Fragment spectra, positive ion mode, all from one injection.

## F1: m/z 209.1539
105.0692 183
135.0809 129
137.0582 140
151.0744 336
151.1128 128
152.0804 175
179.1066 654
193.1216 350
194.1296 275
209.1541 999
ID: Likely formula C13H20O2 ([M+H]+, ion C13H21O2+). It comes off at 257 s.
Peak assignments: 209.1541: precursor; 194.1296: C12H18O2+•; 193.1216: C12H17O2+ loss of CH4; 179.1066: C11H15O2+ loss of C2H6; 151.0744: C9H11O2+ loss of C4H10; 135.0809: C9H11O+ loss of C4H10O; 105.0692: C8H9+

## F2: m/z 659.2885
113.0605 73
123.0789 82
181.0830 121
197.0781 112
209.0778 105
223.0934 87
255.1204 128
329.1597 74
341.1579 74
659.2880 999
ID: No annotation. It comes off at 366 s.

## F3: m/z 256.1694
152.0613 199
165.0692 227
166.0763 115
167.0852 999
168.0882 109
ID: Ion formula C17H22NO+; adduct and structure open. Likely class: Benzene and substituted derivatives. It comes off at 203 s.
Peak assignments: 167.0852: C13H11+ loss of C4H11NO; 152.0613: C12H8+•

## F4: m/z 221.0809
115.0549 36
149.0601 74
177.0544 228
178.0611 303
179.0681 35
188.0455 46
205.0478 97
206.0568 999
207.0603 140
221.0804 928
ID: Ion formula C12H13O4+; adduct and structure open. Another ion of the same compound would help confirm this. It comes off at 190 s.
Peak assignments: 221.0804: precursor; 206.0568: C11H10O4+•; 178.0611: C10H10O3+•; 177.0544: C10H9O3+ loss of C2H4O; 149.0601: C9H9O2+ loss of C3H4O2

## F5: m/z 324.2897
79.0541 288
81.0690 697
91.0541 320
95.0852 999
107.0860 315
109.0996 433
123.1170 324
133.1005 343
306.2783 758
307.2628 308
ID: Ion formula C20H38NO2+; adduct and structure open. It comes off at 328 s.
Peak assignments: 307.2628: C20H35O2+ loss of NH3; 306.2783: C20H36NO+ loss of H2O; 133.1005: C10H13+; 123.1170: C9H15+; 107.0860: C8H11+; 95.0852: C7H11+; 91.0541: C7H7+; 81.0690: C6H9+; 79.0541: C6H7+

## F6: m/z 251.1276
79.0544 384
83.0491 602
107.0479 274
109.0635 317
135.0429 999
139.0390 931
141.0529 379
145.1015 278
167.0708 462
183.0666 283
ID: Ion formula C14H19O4+; adduct and structure open. Another ion of the same compound would help confirm this. It comes off at 265 s.
Peak assignments: 167.0708: C9H11O3+ loss of C5H8O; 145.1015: C11H13+; 139.0390: C7H7O3+; 135.0429: C8H7O2+; 107.0479: C7H7O+; 83.0491: C5H7O+; 79.0544: C6H7+

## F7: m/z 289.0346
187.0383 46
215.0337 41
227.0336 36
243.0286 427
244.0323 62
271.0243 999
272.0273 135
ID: Likely formula C14H8O7 ([M+H]+, ion C14H9O7+). Likely class: Benzopyrans. It comes off at 226 s.
Peak assignments: 243.0286: C13H7O5+ loss of CH2O2; 215.0337: C12H7O4+ loss of C2H2O3; 187.0383: C11H7O3+

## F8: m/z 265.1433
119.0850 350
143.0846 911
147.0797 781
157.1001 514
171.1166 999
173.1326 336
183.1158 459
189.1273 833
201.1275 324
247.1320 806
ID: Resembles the [M+H]+ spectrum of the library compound (CC1C(=O)CC2C3C(O)CC(C(=O)O)C12CC3(C)C, m/z 267.1591); the precursor differs by -H2. So [M+H]+ of C15H20O4. The formula is firmer than the structure. It comes off at 180 s.
Peak assignments: 247.1320: C15H19O3+ loss of H2O; 201.1275: C14H17O+ loss of CH2O2 + H2O; 189.1273: C13H17O+ loss of C2H4O3; 183.1158: C14H15+ loss of CH6O4; 173.1326: C13H17+ loss of C2H4O4; 171.1166: C13H15+ loss of C2H6O4; 157.1001: C12H13+; 147.0797: C10H11O+; 143.0846: C11H11+; 119.0850: C9H11+

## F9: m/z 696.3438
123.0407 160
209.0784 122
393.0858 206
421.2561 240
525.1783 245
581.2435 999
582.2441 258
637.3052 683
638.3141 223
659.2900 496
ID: Unknown. It comes off at 366 s.

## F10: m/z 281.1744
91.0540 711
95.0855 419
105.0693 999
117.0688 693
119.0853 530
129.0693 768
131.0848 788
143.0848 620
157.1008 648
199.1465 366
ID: [M+H]+, C16H24O4, CC1CCCC=CC2CC(O)CC2C(O)C=CC(=O)O1, 12,15-dihydroxy-7-methyl-8-oxabicyclo[11.3.0]hexadeca-2,10-dien-9-one [level 2]. Compound class: Phenylpropanoids and polyketides > Macrolides and analogues. It comes off at 219 s.
Peak assignments: 143.0848: C11H11+; 131.0848: C10H11+; 129.0693: C10H9+; 119.0853: C9H11+; 117.0688: C9H9+; 105.0693: C8H9+; 95.0855: C7H11+; 91.0540: C7H7+

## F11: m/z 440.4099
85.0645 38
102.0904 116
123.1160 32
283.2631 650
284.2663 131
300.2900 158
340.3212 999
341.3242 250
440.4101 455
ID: Likely formula C27H53NO3 ([M+H]+, ion C27H54NO3+). It comes off at 312 s.
Peak assignments: 440.4101: precursor; 340.3212: C21H42NO2+; 300.2900: C18H38NO2+; 283.2631: C18H35O2+; 102.0904: C5H12NO+
Possible structures for C27H53NO3 [M+H]+ (probability): CCCCCCCCCCCCCCCC(=O)OCCN1C(C)(C)CC(O)CC1(C)C (in silico) (0.20); other (0.80)

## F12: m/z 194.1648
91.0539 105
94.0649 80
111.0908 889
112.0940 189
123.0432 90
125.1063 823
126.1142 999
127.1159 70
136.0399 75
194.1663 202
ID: Ion formula C11H20N3+; adduct and structure open. It comes off at 87 s.
Peak assignments: 194.1663: precursor; 125.1063: C7H13N2+ loss of C4H7N; 111.0908: C6H11N2+ loss of C5H9N; 94.0649: C6H8N+; 91.0539: C7H7+

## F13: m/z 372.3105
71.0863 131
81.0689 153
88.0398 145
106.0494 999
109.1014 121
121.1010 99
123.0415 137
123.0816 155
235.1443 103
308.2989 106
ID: Ion formula C21H42NO4+; adduct and structure open. Likely class: Carboxylic acids and derivatives. It comes off at 356 s.
Peak assignments: 121.1010: C9H13+; 109.1014: C8H13+; 106.0494: C3H8NO3+; 88.0398: C3H6NO2+; 81.0689: C6H9+; 71.0863: C5H11+

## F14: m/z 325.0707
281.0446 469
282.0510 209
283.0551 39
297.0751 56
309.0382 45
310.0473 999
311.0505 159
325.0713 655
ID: Neutral formula C18H12O6 ([M+H]+); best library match Sterigmatocystin, SMILES COc1cc2c(c3oc4cccc(O)c4c(=O)c13)C1C=COC1O2. Belongs to Phenylpropanoids and polyketides > Sterigmatocystins. It comes off at 268 s.
Peak assignments: 325.0713: precursor; 310.0473: C17H10O6+•; 309.0382: C17H9O6+ loss of CH4; 297.0751: C17H13O5+ loss of CO; 282.0510: C16H10O5+•; 281.0446: C16H9O5+ loss of C2H4O

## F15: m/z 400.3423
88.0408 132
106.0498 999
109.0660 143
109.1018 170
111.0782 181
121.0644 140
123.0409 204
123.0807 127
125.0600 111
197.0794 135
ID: Ion formula C23H46NO4+; adduct and structure open. It comes off at 380 s.
Peak assignments: 125.0600: C7H9O2+; 121.0644: C8H9O+; 109.1018: C8H13+; 106.0498: C3H8NO3+

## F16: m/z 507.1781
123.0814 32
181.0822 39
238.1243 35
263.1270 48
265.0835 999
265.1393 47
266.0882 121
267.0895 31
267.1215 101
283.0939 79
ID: Likely formula C15H14O3 ([2M+Na]+, ion C30H28NaO6+). Likely class: Kavalactones. Another ion of the same compound would help confirm this. It comes off at 263 s.
Peak assignments: 283.0939: C15H16NaO4+; 267.1215: C14H19O5+; 265.0835: C15H14NaO3+; 263.1270: C15H19O4+

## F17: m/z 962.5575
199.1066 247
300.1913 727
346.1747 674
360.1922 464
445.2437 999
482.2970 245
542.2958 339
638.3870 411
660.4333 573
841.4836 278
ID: Unknown. It comes off at 314 s.

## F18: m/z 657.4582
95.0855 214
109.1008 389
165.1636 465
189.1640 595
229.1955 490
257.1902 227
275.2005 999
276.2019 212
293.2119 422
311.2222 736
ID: Ion formula C36H65O10+; adduct and structure open. Another ion of the same compound would help confirm this. It comes off at 261 s.
Peak assignments: 311.2222: C18H31O4+; 293.2119: C18H29O3+; 275.2005: C18H27O2+; 257.1902: C18H25O+; 229.1955: C17H25+; 189.1640: C14H21+; 165.1636: C12H21+; 109.1008: C8H13+; 95.0855: C7H11+

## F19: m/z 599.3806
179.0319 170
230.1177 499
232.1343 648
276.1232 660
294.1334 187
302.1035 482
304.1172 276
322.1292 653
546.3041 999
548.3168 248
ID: No annotation. It comes off at 378 s.

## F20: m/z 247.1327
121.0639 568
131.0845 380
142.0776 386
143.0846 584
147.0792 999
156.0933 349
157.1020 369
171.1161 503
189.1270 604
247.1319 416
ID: Ion formula C15H19O3+; adduct and structure open. It comes off at 211 s.
Peak assignments: 247.1319: precursor; 189.1270: C13H17O+ loss of C2H2O2; 171.1161: C13H15+ loss of C2H4O3; 156.0933: C12H12+•; 147.0792: C10H11O+; 143.0846: C11H11+; 142.0776: C11H10+•; 131.0845: C10H11+; 121.0639: C8H9O+

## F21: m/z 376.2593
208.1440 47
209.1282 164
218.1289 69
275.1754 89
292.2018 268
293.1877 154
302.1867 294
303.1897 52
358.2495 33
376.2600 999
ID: Ion formula C21H34N3O3+; adduct and structure open. Likely class: Benzene and substituted derivatives. It comes off at 265 s.
Peak assignments: 376.2600: precursor; 358.2495: C21H32N3O2+ loss of H2O; 293.1877: C19H23N3+•; 292.2018: C16H26N3O2+ loss of C5H8O; 275.1754: C16H23N2O2+; 218.1289: C12H16N3O+; 209.1282: C11H17N2O2+; 208.1440: C11H18N3O+

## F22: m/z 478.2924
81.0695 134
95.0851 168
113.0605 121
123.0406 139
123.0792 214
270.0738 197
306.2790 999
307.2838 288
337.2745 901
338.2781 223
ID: lysophosphatidylethanolamine; LPE 18:2; C23H44NO7P; [M+H]+. It comes off at 288 s.
Peak assignments: 337.2745: C21H37O3+; 306.2790: C20H36NO+; 270.0738: C8H17NO7P+; 95.0851: C7H11+; 81.0695: C6H9+

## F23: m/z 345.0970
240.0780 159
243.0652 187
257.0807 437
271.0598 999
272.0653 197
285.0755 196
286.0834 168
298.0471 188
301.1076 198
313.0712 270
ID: C18H16O7, seen as [M+H]+. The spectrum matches Trypacidin, c12cc(C)cc(OC)c1C(=O)C1(O2)C(OC)=CC(=O)C=C1C(=O)OC (MSI level 2). Belongs to Organoheterocyclic compounds / Benzofurans. It comes off at 241 s.
Peak assignments: 313.0712: C17H13O6+ loss of CH4O; 301.1076: C17H17O5+ loss of CO2; 298.0471: C16H10O6+•; 286.0834: C16H14O5+•; 285.0755: C16H13O5+ (*C1=CC(=O)C=C(OC)C12Oc1cc(C)cc(OC)c1C2=O); 271.0598: C15H11O5+ loss of C3H6O2; 257.0807: C15H13O4+ loss of C3H4O3; 243.0652: C14H11O4+; 240.0780: C15H12O3+•

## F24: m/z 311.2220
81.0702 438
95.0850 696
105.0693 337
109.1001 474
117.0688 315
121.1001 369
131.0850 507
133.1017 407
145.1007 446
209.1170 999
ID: Ion formula C18H31O4+; adduct and structure open. May be an in-source fragment of F18. It comes off at 260 s.
Peak assignments: 209.1170: C12H17O3+; 145.1007: C11H13+; 133.1017: C10H13+; 131.0850: C10H11+; 121.1001: C9H13+; 117.0688: C9H9+; 109.1001: C8H13+; 105.0693: C8H9+; 95.0850: C7H11+; 81.0702: C6H9+

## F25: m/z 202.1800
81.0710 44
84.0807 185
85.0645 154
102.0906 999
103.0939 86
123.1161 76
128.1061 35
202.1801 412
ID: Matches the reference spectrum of 4-Hydroxy-1-(2-hydroxyethyl)-2,2,6,6-tetramethylpiperidine. Formula C11H23NO2, ion [M+H]+, structure CC1(C)CC(O)CC(C)(C)N1CCO. It comes off at 14 s.
Peak assignments: 202.1801: precursor; 128.1061: C7H14NO+ loss of C4H10O; 123.1161: C9H15+ loss of C2H9NO2; 102.0906: C5H12NO+; 85.0645: C5H9O+; 84.0807: C5H10N+ tetrahydropyridinium (piperidine type)

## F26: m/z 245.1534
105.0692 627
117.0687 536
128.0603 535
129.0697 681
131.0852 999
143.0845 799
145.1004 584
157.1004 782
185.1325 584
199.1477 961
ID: Ion formula C16H21O2+; adduct and structure open. It comes off at 219 s.
Peak assignments: 199.1477: C15H19+ loss of CH2O2; 185.1325: C14H17+ loss of C2H4O2; 157.1004: C12H13+ loss of C4H8O2; 145.1004: C11H13+; 143.0845: C11H11+; 131.0852: C10H11+; 129.0697: C10H9+; 117.0687: C9H9+; 105.0692: C8H9+

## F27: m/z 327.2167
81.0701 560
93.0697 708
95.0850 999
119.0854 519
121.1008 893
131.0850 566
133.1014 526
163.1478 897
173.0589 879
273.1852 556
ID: Likely formula C18H30O5 ([M+H]+, ion C18H31O5+). It comes off at 213 s.
Peak assignments: 273.1852: C18H25O2+ loss of 3 H2O; 173.0589: C11H9O2+; 163.1478: C12H19+; 133.1014: C10H13+; 131.0850: C10H11+; 121.1008: C9H13+; 119.0854: C9H11+; 95.0850: C7H11+; 93.0697: C7H9+; 81.0701: C6H9+
Possible structures for C18H30O5 [M+H]+ (probability): CC1C(O)C=C2CCCCC2C1CCC(O)CC(O)CC(=O)O (0.12); 3,5-dihydroxy-12-(6-methyloxan-2-yl)dodeca-6,9-dienoic acid, CC1CCCC(CCC=CCC=CC(O)CC(O)CC(=O)O)O1 (0.05); other (0.83)

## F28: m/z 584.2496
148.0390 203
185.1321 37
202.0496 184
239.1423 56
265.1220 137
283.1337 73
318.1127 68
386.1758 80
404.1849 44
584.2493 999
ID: Level 2: Pyripyropene A | C31H37NO10 | [M+H]+ | CC(=O)OCC1(C)C(OC(C)=O)CCC2(C)C1CC(OC(C)=O)C1(C)Oc3cc(-c4cccnc4)oc(=O)c3C(O)C21. Class: Steroids and steroid derivatives. It comes off at 253 s.
Peak assignments: 584.2493: precursor; 404.1849: C25H26NO4+; 386.1758: C25H24NO3+; 318.1127: C20H16NO3+; 283.1337: C21H17N+•; 265.1220: C18H17O2+; 239.1423: C17H19O+; 202.0496: C11H8NO3+; 185.1321: C14H17+; 148.0390: C8H6NO2+

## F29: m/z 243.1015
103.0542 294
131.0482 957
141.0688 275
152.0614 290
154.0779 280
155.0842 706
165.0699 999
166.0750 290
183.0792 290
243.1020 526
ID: Likely formula C15H14O3 ([M+H]+, ion C15H15O3+). Likely class: Kavalactones. It comes off at 264 s.
Peak assignments: 243.1020: precursor; 183.0792: C13H11O+ loss of C2H4O2; 165.0699: C13H9+ loss of C2H6O3; 155.0842: C12H11+ loss of C3H4O3; 154.0779: C12H10+•; 152.0614: C12H8+•; 141.0688: C11H9+; 131.0482: C9H7O+; 103.0542: C8H7+
Possible structures for C15H14O3 [M+H]+ (probability): Penstyrylpyrone, COc1cc(C=Cc2ccccc2)oc(=O)c1C (0.48); 5-methoxy-7-[(E)-2-phenylethenyl]-3H-oxepin-2-one, COC1=CCC(=O)OC(C=Cc2ccccc2)=C1 (0.05); other (0.47)

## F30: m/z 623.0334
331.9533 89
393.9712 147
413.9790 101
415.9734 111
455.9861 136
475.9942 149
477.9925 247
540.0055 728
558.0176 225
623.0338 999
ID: Not annotated. It comes off at 156 s.

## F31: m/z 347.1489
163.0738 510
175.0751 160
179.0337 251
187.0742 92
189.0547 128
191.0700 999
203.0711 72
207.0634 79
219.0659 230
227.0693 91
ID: Likely formula C19H22O6 ([M+H]+, ion C19H23O6+). It comes off at 221 s.
Peak assignments: 227.0693: C14H11O3+; 191.0700: C11H11O3+; 189.0547: C11H9O3+; 187.0742: C12H11O2+; 179.0337: C9H7O4+; 175.0751: C11H11O2+
Possible structures for C19H22O6 [M+H]+ (probability): COc1cc(O)c2c(c1)C=CCC(O)CC(=O)C=CC(C)COC2=O (0.10); COc1cc(O)c2c(c1)C=CCCC(O)C(=O)C=CCC(C)OC2=O (0.07); COc1cc(O)c2c(c1)C=CCC1OC1C(=O)CCCC(C)OC2=O (0.04); other (0.79)

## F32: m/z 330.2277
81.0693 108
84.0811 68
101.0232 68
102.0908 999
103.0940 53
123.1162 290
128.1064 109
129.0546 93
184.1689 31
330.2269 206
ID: Likely formula C17H31NO5 ([M+H]+, ion C17H32NO5+). Likely class: Fatty Acyls. It comes off at 161 s.
Peak assignments: 330.2269: precursor; 129.0546: C6H9O3+; 128.1064: C7H14NO+; 123.1162: C9H15+; 102.0908: C5H12NO+; 101.0232: C4H5O3+; 84.0811: C5H10N+; 81.0693: C6H9+
Possible structures for C17H31NO5 [M+H]+ (probability): CCOC(=O)CCC(=O)OC1CC(C)(C)N(CCO)C(C)(C)C1 (in silico) (0.20); CCOC(=O)CCC(=O)OC(C)N1C(C)(C)CC(O)CC1(C)C (0.03); other (0.77)

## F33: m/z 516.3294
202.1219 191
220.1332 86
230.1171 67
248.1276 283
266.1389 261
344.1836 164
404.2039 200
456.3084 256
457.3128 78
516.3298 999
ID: Likely formula C28H47NO6 ([M+Na]+, ion C28H47NNaO6+). It comes off at 375 s.
Peak assignments: 516.3298: precursor; 456.3084: C26H43NNaO4+ loss of C2H4O2; 404.2039: C20H31NNaO6+; 344.1836: C18H27NNaO4+; 266.1389: C14H20NO4+; 248.1276: C14H18NO3+; 230.1171: C14H16NO2+; 220.1332: C13H18NO2+; 202.1219: C13H16NO+

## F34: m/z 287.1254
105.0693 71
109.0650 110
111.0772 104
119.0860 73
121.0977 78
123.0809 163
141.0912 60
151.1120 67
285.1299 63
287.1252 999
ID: Ion formula C15H20NaO4+; adduct and structure open. It comes off at 180 s.
Peak assignments: 287.1252: precursor; 151.1120: C10H15O+; 141.0912: C8H13O2+; 119.0860: C9H11+; 111.0772: C5H12NaO+; 109.0650: C7H9O+; 105.0693: C8H9+

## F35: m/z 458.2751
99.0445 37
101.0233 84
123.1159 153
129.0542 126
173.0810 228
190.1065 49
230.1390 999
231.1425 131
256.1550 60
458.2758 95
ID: Likely formula C23H39NO8 ([M+H]+, ion C23H40NO8+). Likely class: Carboxylic acids and derivatives. It comes off at 202 s.
Peak assignments: 458.2758: precursor; 256.1550: C13H22NO4+; 230.1390: C11H20NO4+; 190.1065: C8H16NO4+; 173.0810: C8H13O4+; 129.0542: C6H9O3+; 123.1159: C9H15+; 101.0233: C4H5O3+
Possible structures for C23H39NO8 [M+H]+ (probability): CCOC(=O)CCC(=O)OCCN1C(C)(C)CC(OC(=O)CCC(=O)OCC)CC1(C)C (in silico) (0.22); other (0.78)

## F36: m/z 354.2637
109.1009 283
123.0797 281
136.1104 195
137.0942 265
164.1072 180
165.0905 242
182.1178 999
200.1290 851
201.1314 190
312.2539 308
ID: Ion formula C20H36NO4+; adduct and structure open. It comes off at 306 s.
Peak assignments: 312.2539: C18H34NO3+ loss of C2H2O; 182.1178: C10H16NO2+; 165.0905: C10H13O2+; 164.1072: C10H14NO+; 109.1009: C8H13+

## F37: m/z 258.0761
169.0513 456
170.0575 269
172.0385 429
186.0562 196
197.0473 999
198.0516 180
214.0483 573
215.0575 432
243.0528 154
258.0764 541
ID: Likely formula C14H11NO4 ([M+H]+, ion C14H12NO4+). It comes off at 218 s.
Peak assignments: 258.0764: precursor; 243.0528: C13H9NO4+•; 215.0575: C12H9NO3+•; 197.0473: C12H7NO2+•; 172.0385: C10H6NO2+ loss of C4H6O2; 169.0513: C11H7NO+•

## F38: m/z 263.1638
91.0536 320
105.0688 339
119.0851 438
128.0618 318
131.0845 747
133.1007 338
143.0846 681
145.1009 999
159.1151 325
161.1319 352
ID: Ion formula C16H23O3+; adduct and structure open. It comes off at 234 s.
Peak assignments: 161.1319: C12H17+; 145.1009: C11H13+; 143.0846: C11H11+; 133.1007: C10H13+; 131.0845: C10H11+; 128.0618: C10H8+•; 119.0851: C9H11+; 105.0688: C8H9+; 91.0536: C7H7+

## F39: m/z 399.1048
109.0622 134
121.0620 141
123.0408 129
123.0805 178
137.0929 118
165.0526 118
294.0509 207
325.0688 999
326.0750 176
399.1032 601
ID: Likely formula C19H20O8 ([M+Na]+, ion C19H20NaO8+). It comes off at 255 s.
Peak assignments: 399.1032: precursor; 294.0509: C17H10O5+•; 165.0526: C7H10NaO3+; 137.0929: C7H14NaO+; 121.0620: C6H10NaO+; 109.0622: C5H10NaO+
Possible structures for C19H20O8 [M+Na]+ (probability): COCc1cc(=O)c(O)c(C(CC(=O)OC)c2ccc3c(c2)OCCO3)o1 (0.07); COC(=O)CC(c1cc(OC)c(O)c(OC)c1)c1cc2c(cc1O)OCO2 (0.07); COCc1cc(=O)c(O)c(C(CC(=O)OC)c2ccc(C(=O)OC)cc2)o1 (0.04); other (0.82)

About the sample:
MS platform: impact HD
Preparation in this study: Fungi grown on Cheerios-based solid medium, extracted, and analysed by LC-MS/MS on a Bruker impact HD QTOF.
Run details: medium: Cheerios-based medium; run type: medium control; material: fungal culture extract
Data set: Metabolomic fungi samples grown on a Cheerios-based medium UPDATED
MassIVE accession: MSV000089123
